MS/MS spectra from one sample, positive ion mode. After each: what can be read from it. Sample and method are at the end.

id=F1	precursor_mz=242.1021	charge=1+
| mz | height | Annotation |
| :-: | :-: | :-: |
| 55.0548 | 0.24 | C4H7+ |
| 70.0654 | 0.11 | C4H8N+ |
| 83.0492 | 0.11 | C5H7O+ |
| 101.0597 | 0.43 | C5H9O2+ |
| 124.0393 | 0.66 | C6H6NO2+ |
| 142.0499 | 0.34 | C6H8NO3+ |
| 162.0915 | 0.11 | C10H12NO+ (loss of CH4O4) |
| 223.1080 | 0.17 |  |
| 224.0919 | 0.52 | C11H14NO4+ (loss of H2O) |
| 242.1019 | 1.00 | precursor |
Result: C11H16NO5+; most likely C11H15NO5 as [M+H]+. No structure assigned. Elutes at 0.4 min.

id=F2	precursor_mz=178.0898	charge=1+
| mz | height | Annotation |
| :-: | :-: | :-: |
| 56.0500 | 1.00 | C3H6N+ |
| 73.0109 | 0.38 | C3H5S+ |
| 89.0420 | 0.59 | C4H9S+ (loss of C3H7NO2) |
| 102.0550 | 0.52 | C4H8NO2+ (loss of C3H8S) |
| 119.0161 | 0.16 |  |
| 119.0493 | 0.30 |  |
| 132.0842 | 0.81 | C6H14NS+ (loss of CH2O2) |
| 154.9417 | 0.23 |  |
| 161.0627 | 0.89 | C7H13O2S+ (loss of NH3) |
| 172.9527 | 0.67 |  |
Result: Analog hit: Methionine | CSCCC(N)C(=O)O | [M+H]+ | delta +28.0313 | +C2H4. Likely C7H15NO2S, observed as [M+H]+. The scaffold is a hypothesis. Elutes at 0.7 min.

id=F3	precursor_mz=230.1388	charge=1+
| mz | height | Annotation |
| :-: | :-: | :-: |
| 70.0654 | 0.17 | C4H8N+ |
| 71.0494 | 0.18 | C4H7O+ |
| 84.0810 | 0.41 | C5H10N+ |
| 100.0757 | 0.98 | C5H10NO+ |
| 101.0598 | 0.24 | C5H9O2+ |
| 112.0757 | 0.50 | C6H10NO+ |
| 130.0862 | 0.77 | C6H12NO2+ |
| 142.0863 | 0.26 | C7H12NO2+ (loss of C4H8O2) |
| 212.1278 | 0.16 | C11H18NO3+ (loss of H2O) |
| 230.1387 | 1.00 | precursor |
Result: The ion is C11H20NO4+. Elutes at 0.4 min.

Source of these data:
Source: Homo sapiens
Mass spectrometer: Q Exactive
Extract: 80% methanol
Material: saliva
Time: 19:00 h
Data set: SEED - Saliva Dataset
Accession: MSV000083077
